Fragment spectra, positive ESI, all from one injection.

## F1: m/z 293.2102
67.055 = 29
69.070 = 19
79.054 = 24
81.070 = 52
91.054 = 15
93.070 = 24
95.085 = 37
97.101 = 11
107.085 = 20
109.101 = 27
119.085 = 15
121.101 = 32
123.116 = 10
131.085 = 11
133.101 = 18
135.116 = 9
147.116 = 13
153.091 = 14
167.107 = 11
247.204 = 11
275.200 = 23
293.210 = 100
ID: Ion formula C18H29O3+; adduct and structure open. Likely class: Fatty Acyls. It comes off at 257 s.
Peaks: 67.055 C5H7+; 69.070 C5H9+; 79.054 C6H7+; 81.070 C6H9+; 91.054 C7H7+; 93.070 C7H9+; 95.085 C7H11+; 97.101 C7H13+; 107.085 C8H11+; 109.101 C8H13+; 119.085 C9H11+; 121.101 C9H13+; 123.116 C9H15+; 131.085 C10H11+; 133.101 C10H13+; 135.116 C10H15+; 147.116 C11H15+; 153.091 C9H13O2+; 167.107 C10H15O2+; 247.204 C17H27O+ (loss of CH2O2); 275.200 C18H27O2+ (loss of H2O); 293.210 C18H29O3+ precursor

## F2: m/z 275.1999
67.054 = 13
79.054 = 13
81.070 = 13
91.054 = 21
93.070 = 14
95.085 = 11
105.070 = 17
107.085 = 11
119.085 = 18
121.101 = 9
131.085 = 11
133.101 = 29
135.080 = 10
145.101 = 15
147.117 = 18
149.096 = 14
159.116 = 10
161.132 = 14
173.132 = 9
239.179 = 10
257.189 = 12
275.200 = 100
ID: Ion formula C18H27O2+; adduct and structure open. Likely class: Fatty Acyls. It comes off at 257 s.
Peaks: 67.054 C5H7+; 79.054 C6H7+; 81.070 C6H9+; 91.054 C7H7+; 93.070 C7H9+; 95.085 C7H11+; 105.070 C8H9+; 107.085 C8H11+; 119.085 C9H11+; 121.101 C9H13+; 131.085 C10H11+; 133.101 C10H13+; 135.080 C9H11O+; 145.101 C11H13+; 147.117 C11H15+; 149.096 C10H13O+; 159.116 C12H15+; 161.132 C12H17+; 173.132 C13H17+; 239.179 C18H23+ (loss of 2 H2O); 257.189 C18H25O+ (loss of H2O); 275.200 C18H27O2+ precursor

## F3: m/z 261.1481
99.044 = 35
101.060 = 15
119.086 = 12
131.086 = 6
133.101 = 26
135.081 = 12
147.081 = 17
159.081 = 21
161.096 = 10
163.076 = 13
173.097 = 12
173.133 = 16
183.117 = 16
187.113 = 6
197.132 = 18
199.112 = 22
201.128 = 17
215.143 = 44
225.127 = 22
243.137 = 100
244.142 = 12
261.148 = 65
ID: Likely formula C16H20O3 ([M+H]+, ion C16H21O3+). It comes off at 257 s.
Candidates, with the chance of each: CC(O)C=CC1C=CC(=O)C1=CCCCCCC(=O)O as [M+H-H2O]+ (0.07); CC=CCC1C=CC(=O)C1=CCC1CCCC(=O)O1 as [M+H]+ (0.05); not listed (0.88)
Peaks: 99.044 C5H7O2+; 101.060 C5H9O2+; 119.086 C9H11+; 131.086 C10H11+; 133.101 C10H13+; 135.081 C9H11O+; 147.081 C10H11O+; 159.081 C11H11O+; 161.096 C11H13O+; 163.076 C10H11O2+ (loss of C6H10O); 173.097 C12H13O+ (loss of C4H8O2); 183.117 C14H15+ (loss of C2H6O3); 197.132 C15H17+ (loss of CH2O2 + H2O); 199.112 C14H15O+ (loss of C2H6O2); 201.128 C14H17O+ (loss of C2H4O2); 215.143 C15H19O+ (loss of CH2O2); 225.127 C16H17O+ (loss of 2 H2O); 243.137 C16H19O2+ (loss of H2O); 261.148 C16H21O3+ precursor

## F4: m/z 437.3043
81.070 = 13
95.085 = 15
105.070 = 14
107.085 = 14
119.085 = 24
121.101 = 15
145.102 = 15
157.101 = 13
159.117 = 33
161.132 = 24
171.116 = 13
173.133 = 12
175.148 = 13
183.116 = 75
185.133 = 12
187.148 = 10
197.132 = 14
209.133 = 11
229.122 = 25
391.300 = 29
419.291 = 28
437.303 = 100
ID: Ion formula C29H41O3+; adduct and structure open. It comes off at 260 s.
Peaks: 81.070 C6H9+; 95.085 C7H11+; 105.070 C8H9+; 107.085 C8H11+; 119.085 C9H11+; 121.101 C9H13+; 145.102 C11H13+; 157.101 C12H13+; 159.117 C12H15+; 161.132 C12H17+; 171.116 C13H15+; 173.133 C13H17+; 175.148 C13H19+; 183.116 C14H15+; 185.133 C14H17+; 187.148 C14H19+; 197.132 C15H17+; 209.133 C16H17+; 229.122 C15H17O2+; 391.300 C28H39O+ (loss of CH2O2); 437.303 C29H41O3+ precursor

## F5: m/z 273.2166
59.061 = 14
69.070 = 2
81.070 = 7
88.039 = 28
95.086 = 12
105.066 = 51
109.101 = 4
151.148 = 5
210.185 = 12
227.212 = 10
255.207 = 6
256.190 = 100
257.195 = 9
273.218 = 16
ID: Likely formula C14H28N2O3 ([M+H]+, ion C14H29N2O3+). Likely class: Carboxylic acids and derivatives. It comes off at 260 s.
Peaks: 59.061 C2H7N2+; 81.070 C6H9+; 88.039 C3H6NO2+; 95.086 C7H11+; 105.066 C3H9N2O2+; 109.101 C8H13+; 151.148 C11H19+; 210.185 C13H24NO+ (loss of CH5NO2); 227.212 C13H27N2O+ (loss of CH2O2); 255.207 C14H27N2O2+ (loss of H2O); 256.190 C14H26NO3+ (loss of NH3); 273.218 C14H29N2O3+ precursor

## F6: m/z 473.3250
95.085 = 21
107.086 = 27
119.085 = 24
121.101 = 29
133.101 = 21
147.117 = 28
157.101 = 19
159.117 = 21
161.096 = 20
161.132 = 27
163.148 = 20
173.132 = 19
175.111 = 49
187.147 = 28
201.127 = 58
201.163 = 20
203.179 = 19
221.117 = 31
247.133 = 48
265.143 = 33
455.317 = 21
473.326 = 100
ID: Ion formula C29H45O5+; adduct and structure open. Likely class: Prenol lipids. It comes off at 261 s.
Peaks: 95.085 C7H11+; 107.086 C8H11+; 119.085 C9H11+; 121.101 C9H13+; 133.101 C10H13+; 147.117 C11H15+; 157.101 C12H13+; 159.117 C12H15+; 161.096 C11H13O+; 161.132 C12H17+; 163.148 C12H19+; 173.132 C13H17+; 175.111 C12H15O+; 187.147 C14H19+; 201.127 C14H17O+; 201.163 C15H21+; 203.179 C15H23+; 221.117 C13H17O3+; 247.133 C15H19O3+; 265.143 C15H21O4+; 455.317 C29H43O4+ (loss of H2O); 473.326 C29H45O5+ precursor

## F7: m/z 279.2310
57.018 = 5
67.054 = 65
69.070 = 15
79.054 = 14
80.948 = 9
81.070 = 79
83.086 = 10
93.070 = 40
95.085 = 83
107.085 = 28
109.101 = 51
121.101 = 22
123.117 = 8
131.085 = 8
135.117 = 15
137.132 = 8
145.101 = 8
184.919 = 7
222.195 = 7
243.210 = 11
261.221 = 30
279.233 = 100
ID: Unassigned. It comes off at 261 s.

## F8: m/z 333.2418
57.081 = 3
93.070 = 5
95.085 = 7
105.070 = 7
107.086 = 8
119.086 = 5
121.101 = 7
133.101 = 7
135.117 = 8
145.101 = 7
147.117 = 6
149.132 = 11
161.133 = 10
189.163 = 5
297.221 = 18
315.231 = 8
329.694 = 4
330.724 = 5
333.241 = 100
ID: Ion formula C21H33O3+; adduct and structure open. Likely class: Steroids and steroid derivatives. It comes off at 263 s.
Peaks: 93.070 C7H9+; 95.085 C7H11+; 105.070 C8H9+; 107.086 C8H11+; 119.086 C9H11+; 121.101 C9H13+; 133.101 C10H13+; 135.117 C10H15+; 145.101 C11H13+; 147.117 C11H15+; 149.132 C11H17+; 161.133 C12H17+; 189.163 C14H21+; 297.221 C21H29O+ (loss of 2 H2O); 315.231 C21H31O2+ (loss of H2O); 333.241 C21H33O3+ precursor

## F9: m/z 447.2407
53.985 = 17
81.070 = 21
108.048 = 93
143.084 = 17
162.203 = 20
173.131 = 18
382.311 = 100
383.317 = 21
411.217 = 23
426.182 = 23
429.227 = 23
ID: No annotation. It comes off at 263 s.

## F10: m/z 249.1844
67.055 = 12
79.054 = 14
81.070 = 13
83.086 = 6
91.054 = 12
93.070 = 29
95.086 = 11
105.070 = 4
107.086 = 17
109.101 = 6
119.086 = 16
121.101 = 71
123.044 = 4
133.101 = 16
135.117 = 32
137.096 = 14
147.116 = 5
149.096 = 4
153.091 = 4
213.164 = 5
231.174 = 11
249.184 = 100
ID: Ion formula C16H25O2+; adduct and structure open. It comes off at 267 s.
Peaks: 67.055 C5H7+; 79.054 C6H7+; 81.070 C6H9+; 83.086 C6H11+; 91.054 C7H7+; 93.070 C7H9+; 95.086 C7H11+; 105.070 C8H9+; 107.086 C8H11+; 109.101 C8H13+; 119.086 C9H11+; 121.101 C9H13+; 123.044 C7H7O2+; 133.101 C10H13+; 135.117 C10H15+; 137.096 C9H13O+; 147.116 C11H15+; 149.096 C10H13O+; 153.091 C9H13O2+ (loss of C7H12); 213.164 C16H21+ (loss of 2 H2O); 231.174 C16H23O+ (loss of H2O); 249.184 C16H25O2+ precursor

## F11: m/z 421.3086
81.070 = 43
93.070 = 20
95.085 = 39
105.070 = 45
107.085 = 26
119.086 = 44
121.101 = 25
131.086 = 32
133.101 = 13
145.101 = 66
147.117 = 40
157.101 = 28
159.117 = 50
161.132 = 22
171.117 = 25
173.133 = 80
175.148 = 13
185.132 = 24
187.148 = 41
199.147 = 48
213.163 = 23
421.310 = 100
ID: Ion formula C29H41O2+; adduct and structure open. It comes off at 269 s.
Peaks: 81.070 C6H9+; 93.070 C7H9+; 95.085 C7H11+; 105.070 C8H9+; 107.085 C8H11+; 119.086 C9H11+; 121.101 C9H13+; 131.086 C10H11+; 133.101 C10H13+; 145.101 C11H13+; 147.117 C11H15+; 157.101 C12H13+; 159.117 C12H15+; 161.132 C12H17+; 171.117 C13H15+; 173.133 C13H17+; 175.148 C13H19+; 185.132 C14H17+; 187.148 C14H19+; 199.147 C15H19+; 213.163 C16H21+; 421.310 C29H41O2+ precursor

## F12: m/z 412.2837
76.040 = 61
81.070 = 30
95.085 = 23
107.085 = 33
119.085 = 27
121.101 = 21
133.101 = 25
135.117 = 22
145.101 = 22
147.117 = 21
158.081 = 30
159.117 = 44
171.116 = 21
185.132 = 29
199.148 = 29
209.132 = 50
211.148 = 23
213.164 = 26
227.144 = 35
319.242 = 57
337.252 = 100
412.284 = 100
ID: Likely formula C26H41NO5 ([M+H-2H2O]+, ion C26H38NO3+). Likely class: Steroids and steroid derivatives. It comes off at 270 s.
Peaks: 76.040 C2H6NO2+; 81.070 C6H9+; 95.085 C7H11+; 107.085 C8H11+; 119.085 C9H11+; 121.101 C9H13+; 133.101 C10H13+; 135.117 C10H15+; 145.101 C11H13+; 147.117 C11H15+; 158.081 C7H12NO3+; 159.117 C12H15+; 171.116 C13H15+; 185.132 C14H17+; 199.148 C15H19+; 209.132 C16H17+; 211.148 C16H19+; 213.164 C16H21+; 227.144 C16H19O+; 319.242 C24H31+ (loss of C2H7NO3); 337.252 C24H33O+ (loss of C2H5NO2); 412.284 C26H38NO3+ precursor

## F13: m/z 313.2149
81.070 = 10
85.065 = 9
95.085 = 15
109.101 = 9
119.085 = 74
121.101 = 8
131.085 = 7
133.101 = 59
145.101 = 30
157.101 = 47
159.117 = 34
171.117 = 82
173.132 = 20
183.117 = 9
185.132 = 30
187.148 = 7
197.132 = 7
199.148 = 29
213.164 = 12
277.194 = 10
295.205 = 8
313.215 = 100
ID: Ion formula probably C21H29O2+. It comes off at 271 s.
Peaks: 81.070 C6H9+; 85.065 C5H9O+; 95.085 C7H11+; 109.101 C8H13+; 119.085 C9H11+; 121.101 C9H13+; 131.085 C10H11+; 133.101 C10H13+; 145.101 C11H13+; 157.101 C12H13+; 159.117 C12H15+; 171.117 C13H15+; 173.132 C13H17+; 183.117 C14H15+; 185.132 C14H17+; 187.148 C14H19+; 197.132 C15H17+; 199.148 C15H19+; 213.164 C16H21+; 277.194 C21H25+ (loss of 2 H2O); 295.205 C21H27O+ (loss of H2O); 313.215 C21H29O2+ precursor

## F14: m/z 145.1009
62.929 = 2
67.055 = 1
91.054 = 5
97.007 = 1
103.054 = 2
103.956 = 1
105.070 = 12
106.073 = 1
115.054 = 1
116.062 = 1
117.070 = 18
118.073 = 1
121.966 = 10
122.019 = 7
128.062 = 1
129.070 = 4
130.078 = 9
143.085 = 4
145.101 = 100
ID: Ion formula C11H13+; adduct and structure open. Possibly an in-source product of F11. It comes off at 271 s.
Peaks: 67.055 C5H7+ (loss of C6H6); 91.054 C7H7+ (loss of C4H6); 103.054 C8H7+ (loss of C3H6); 105.070 C8H9+ (loss of C3H4); 115.054 C9H7+ (loss of C2H6); 117.070 C9H9+ (loss of C2H4); 129.070 C10H9+ (loss of CH4); 130.078 C10H10+•; 145.101 C11H13+ precursor

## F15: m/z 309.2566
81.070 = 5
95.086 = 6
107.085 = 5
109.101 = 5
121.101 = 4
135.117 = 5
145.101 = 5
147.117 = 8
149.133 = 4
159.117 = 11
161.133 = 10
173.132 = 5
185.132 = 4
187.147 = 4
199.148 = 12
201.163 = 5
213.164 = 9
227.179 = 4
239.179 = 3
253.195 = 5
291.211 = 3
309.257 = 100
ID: Ion formula C23H33+; adduct and structure open. Another ion of the same compound would help confirm this. It comes off at 271 s.
Peaks: 81.070 C6H9+; 95.086 C7H11+; 107.085 C8H11+; 109.101 C8H13+; 121.101 C9H13+; 135.117 C10H15+; 145.101 C11H13+; 147.117 C11H15+; 149.133 C11H17+; 159.117 C12H15+; 161.133 C12H17+; 173.132 C13H17+; 185.132 C14H17+; 187.147 C14H19+; 199.148 C15H19+; 201.163 C15H21+; 213.164 C16H21+ (loss of C7H12); 227.179 C17H23+ (loss of C6H10); 239.179 C18H23+ (loss of C5H10); 253.195 C19H25+ (loss of C4H8); 309.257 C23H33+ precursor

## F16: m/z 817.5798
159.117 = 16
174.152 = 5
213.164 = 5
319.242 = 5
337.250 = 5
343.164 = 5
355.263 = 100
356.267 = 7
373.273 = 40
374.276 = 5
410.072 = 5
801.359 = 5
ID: Ion formula C48H81O10+; adduct and structure open. Likely class: Steroids and steroid derivatives. It comes off at 272 s.
Candidates for C24H40O5 [2M+H]+, with the chance of each: cholic acid, CC(CCC(=O)O)C1CCC2C3C(O)CC4CC(O)CCC4(C)C3CC(O)C12C (0.30); not listed (0.70)
Peaks: 159.117 C12H15+; 213.164 C16H21+; 319.242 C24H31+; 355.263 C24H35O2+; 373.273 C24H37O3+

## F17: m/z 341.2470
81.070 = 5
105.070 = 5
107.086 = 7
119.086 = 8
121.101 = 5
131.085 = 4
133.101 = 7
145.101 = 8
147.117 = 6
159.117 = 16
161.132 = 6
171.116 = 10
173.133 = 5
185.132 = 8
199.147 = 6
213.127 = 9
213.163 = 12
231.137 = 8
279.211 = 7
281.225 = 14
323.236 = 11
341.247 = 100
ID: Ion formula C23H33O2+; adduct and structure open. Likely class: Steroids and steroid derivatives. It comes off at 274 s.
Peaks: 81.070 C6H9+; 105.070 C8H9+; 107.086 C8H11+; 119.086 C9H11+; 121.101 C9H13+; 131.085 C10H11+; 133.101 C10H13+; 145.101 C11H13+; 147.117 C11H15+; 159.117 C12H15+; 161.132 C12H17+; 171.116 C13H15+; 173.133 C13H17+; 185.132 C14H17+; 199.147 C15H19+; 213.127 C15H17O+; 213.163 C16H21+; 231.137 C15H19O2+; 279.211 C21H27+ (loss of C2H6O2); 281.225 C21H29+ (loss of C2H4O2); 323.236 C23H31O+ (loss of H2O); 341.247 C23H33O2+ precursor

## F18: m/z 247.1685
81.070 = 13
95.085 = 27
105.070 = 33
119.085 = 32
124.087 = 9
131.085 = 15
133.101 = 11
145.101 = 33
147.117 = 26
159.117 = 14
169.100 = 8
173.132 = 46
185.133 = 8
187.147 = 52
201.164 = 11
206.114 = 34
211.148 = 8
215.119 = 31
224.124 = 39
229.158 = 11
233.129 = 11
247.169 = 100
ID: Ion formula C16H23O2+; adduct and structure open. It comes off at 274 s.
Peaks: 81.070 C6H9+; 95.085 C7H11+; 105.070 C8H9+; 119.085 C9H11+; 131.085 C10H11+; 133.101 C10H13+; 145.101 C11H13+; 147.117 C11H15+; 159.117 C12H15+ (loss of C4H8O2); 169.100 C13H13+ (loss of C3H10O2); 173.132 C13H17+ (loss of C3H6O2); 185.133 C14H17+ (loss of C2H6O2); 187.147 C14H19+ (loss of C2H4O2); 201.164 C15H21+ (loss of CH2O2); 211.148 C16H19+ (loss of 2 H2O); 229.158 C16H21O+ (loss of H2O); 247.169 C16H23O2+ precursor

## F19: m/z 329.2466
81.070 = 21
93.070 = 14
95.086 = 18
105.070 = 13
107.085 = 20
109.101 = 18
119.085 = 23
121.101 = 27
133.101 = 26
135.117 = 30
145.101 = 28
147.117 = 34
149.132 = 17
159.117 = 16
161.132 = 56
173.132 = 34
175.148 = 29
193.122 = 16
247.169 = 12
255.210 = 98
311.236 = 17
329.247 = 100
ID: Ion formula C22H33O2+; adduct and structure open. Likely class: Steroids and steroid derivatives. It comes off at 276 s.
Peaks: 81.070 C6H9+; 93.070 C7H9+; 95.086 C7H11+; 105.070 C8H9+; 107.085 C8H11+; 109.101 C8H13+; 119.085 C9H11+; 121.101 C9H13+; 133.101 C10H13+; 135.117 C10H15+; 145.101 C11H13+; 147.117 C11H15+; 149.132 C11H17+; 159.117 C12H15+; 161.132 C12H17+; 173.132 C13H17+; 175.148 C13H19+; 193.122 C12H17O2+; 247.169 C16H23O2+ (loss of C6H10); 255.210 C19H27+ (loss of C3H6O2); 311.236 C22H31O+ (loss of H2O); 329.247 C22H33O2+ precursor

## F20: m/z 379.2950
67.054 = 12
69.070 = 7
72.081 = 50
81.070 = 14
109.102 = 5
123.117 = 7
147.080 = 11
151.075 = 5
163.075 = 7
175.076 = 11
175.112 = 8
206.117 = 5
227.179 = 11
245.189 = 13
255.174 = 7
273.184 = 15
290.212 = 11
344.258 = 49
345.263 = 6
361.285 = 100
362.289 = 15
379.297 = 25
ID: Likely formula C22H38N2O3 ([M+H]+, ion C22H39N2O3+). It comes off at 276 s.
Peaks: 67.054 C5H7+; 69.070 C5H9+; 72.081 C4H10N+; 81.070 C6H9+; 109.102 C8H13+; 123.117 C9H15+; 147.080 C10H11O+; 151.075 C9H11O2+; 163.075 C10H11O2+; 175.076 C11H11O2+; 175.112 C12H15O+; 206.117 C12H16NO2+; 245.189 C17H25O+; 290.212 C18H28NO2+ (loss of C4H11NO); 344.258 C22H34NO2+ (loss of H2O + NH3); 361.285 C22H37N2O2+ (loss of H2O); 379.297 C22H39N2O3+ precursor

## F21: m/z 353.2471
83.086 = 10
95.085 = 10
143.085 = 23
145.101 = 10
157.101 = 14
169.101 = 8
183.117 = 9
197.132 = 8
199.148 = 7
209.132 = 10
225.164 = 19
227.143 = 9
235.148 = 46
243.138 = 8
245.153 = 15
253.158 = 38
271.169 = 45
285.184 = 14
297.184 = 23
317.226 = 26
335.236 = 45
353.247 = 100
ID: Ion formula C24H33O2+; adduct and structure open. Likely class: Steroids and steroid derivatives. It comes off at 277 s.
Peaks: 83.086 C6H11+; 95.085 C7H11+; 143.085 C11H11+; 145.101 C11H13+; 157.101 C12H13+; 169.101 C13H13+; 183.117 C14H15+; 197.132 C15H17+; 199.148 C15H19+; 209.132 C16H17+; 225.164 C17H21+; 227.143 C16H19O+; 235.148 C18H19+; 243.138 C16H19O2+; 245.153 C16H21O2+; 253.158 C18H21O+; 271.169 C18H23O2+ (loss of C6H10); 285.184 C19H25O2+ (loss of C5H8); 297.184 C20H25O2+ (loss of C4H8); 317.226 C24H29+ (loss of 2 H2O); 335.236 C24H31O+ (loss of H2O); 353.247 C24H33O2+ precursor

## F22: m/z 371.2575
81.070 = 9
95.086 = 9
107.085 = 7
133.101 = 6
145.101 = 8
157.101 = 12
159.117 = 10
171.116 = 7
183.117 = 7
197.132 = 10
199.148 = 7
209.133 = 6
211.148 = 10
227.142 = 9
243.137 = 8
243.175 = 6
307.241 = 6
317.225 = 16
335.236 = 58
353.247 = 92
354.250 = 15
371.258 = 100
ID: Ion formula C24H35O3+; adduct and structure open. Likely class: Steroids and steroid derivatives. It comes off at 277 s.
Peaks: 81.070 C6H9+; 95.086 C7H11+; 107.085 C8H11+; 133.101 C10H13+; 145.101 C11H13+; 157.101 C12H13+; 159.117 C12H15+; 171.116 C13H15+; 183.117 C14H15+; 197.132 C15H17+; 199.148 C15H19+; 209.133 C16H17+; 211.148 C16H19+; 227.142 C16H19O+; 243.137 C16H19O2+; 243.175 C17H23O+; 307.241 C23H31+ (loss of CH2O2 + H2O); 317.225 C24H29+ (loss of 3 H2O); 335.236 C24H31O+ (loss of 2 H2O); 353.247 C24H33O2+ (loss of H2O); 371.258 C24H35O3+ precursor

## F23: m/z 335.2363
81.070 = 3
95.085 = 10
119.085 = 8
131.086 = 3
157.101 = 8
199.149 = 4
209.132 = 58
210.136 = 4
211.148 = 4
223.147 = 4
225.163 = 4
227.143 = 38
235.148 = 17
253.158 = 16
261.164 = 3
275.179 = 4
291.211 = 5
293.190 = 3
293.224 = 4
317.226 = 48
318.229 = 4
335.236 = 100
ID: Ion formula probably C24H31O+. May be an in-source fragment. It comes off at 277 s.
Peaks: 81.070 C6H9+; 95.085 C7H11+; 119.085 C9H11+; 131.086 C10H11+; 157.101 C12H13+; 209.132 C16H17+; 211.148 C16H19+; 223.147 C17H19+; 225.163 C17H21+; 227.143 C16H19O+; 235.148 C18H19+; 253.158 C18H21O+ (loss of C6H10); 261.164 C20H21+ (loss of C4H10O); 275.179 C21H23+ (loss of C3H8O); 291.211 C22H27+ (loss of C2H4O); 293.190 C21H25O+ (loss of C3H6); 317.226 C24H29+ (loss of H2O); 335.236 C24H31O+ precursor

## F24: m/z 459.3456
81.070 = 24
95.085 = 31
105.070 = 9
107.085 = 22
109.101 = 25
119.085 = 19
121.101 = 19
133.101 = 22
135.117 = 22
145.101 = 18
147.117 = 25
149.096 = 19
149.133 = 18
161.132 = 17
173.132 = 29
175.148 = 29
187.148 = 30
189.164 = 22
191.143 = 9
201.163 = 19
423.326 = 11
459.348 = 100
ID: Likely formula C29H46O4 ([M+H]+, ion C29H47O4+). Likely class: Prenol lipids. It comes off at 278 s.
Peaks: 81.070 C6H9+; 95.085 C7H11+; 105.070 C8H9+; 107.085 C8H11+; 109.101 C8H13+; 119.085 C9H11+; 121.101 C9H13+; 133.101 C10H13+; 135.117 C10H15+; 145.101 C11H13+; 147.117 C11H15+; 149.096 C10H13O+; 149.133 C11H17+; 161.132 C12H17+; 173.132 C13H17+; 175.148 C13H19+; 187.148 C14H19+; 189.164 C14H21+; 191.143 C13H19O+; 201.163 C15H21+; 423.326 C29H43O2+ (loss of 2 H2O); 459.348 C29H47O4+ precursor

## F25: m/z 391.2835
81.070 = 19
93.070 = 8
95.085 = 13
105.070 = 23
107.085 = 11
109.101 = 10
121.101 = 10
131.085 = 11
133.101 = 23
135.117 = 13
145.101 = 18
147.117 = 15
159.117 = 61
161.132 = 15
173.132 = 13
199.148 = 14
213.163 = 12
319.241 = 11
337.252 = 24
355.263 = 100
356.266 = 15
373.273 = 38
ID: Likely formula C24H38O4 ([M+H]+, ion C24H39O4+). Likely class: Steroids and steroid derivatives. It comes off at 280 s.
Candidates for C24H38O4 [M+H]+, with the chance of each: CC(CCC(=O)O)C1CCC2C3CC(=O)C4CC(O)CCC4(C)C3CCC12C (0.09); 3beta,7beta-Dihydroxychol-5-en-24-oic Acid, CC(CCC(=O)O)C1CCC2C3C(O)C=C4CC(O)CCC4(C)C3CCC12C (0.05); not listed (0.86)
Peaks: 81.070 C6H9+; 93.070 C7H9+; 95.085 C7H11+; 105.070 C8H9+; 107.085 C8H11+; 109.101 C8H13+; 121.101 C9H13+; 131.085 C10H11+; 133.101 C10H13+; 135.117 C10H15+; 145.101 C11H13+; 147.117 C11H15+; 159.117 C12H15+; 161.132 C12H17+; 173.132 C13H17+; 199.148 C15H19+; 213.163 C16H21+; 319.241 C24H31+ (loss of H8O4); 337.252 C24H33O+ (loss of 3 H2O); 355.263 C24H35O2+ (loss of 2 H2O); 373.273 C24H37O3+ (loss of H2O)

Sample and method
Source: Rattus
Instrument: Q Exactive
Preparation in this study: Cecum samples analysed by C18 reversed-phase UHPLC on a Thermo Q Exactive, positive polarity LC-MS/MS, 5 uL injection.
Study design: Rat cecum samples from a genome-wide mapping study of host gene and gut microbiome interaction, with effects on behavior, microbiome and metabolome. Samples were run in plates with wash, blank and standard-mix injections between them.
Material: cecum
Method: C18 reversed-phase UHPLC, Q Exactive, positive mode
Study: SEED - Rat Cecum
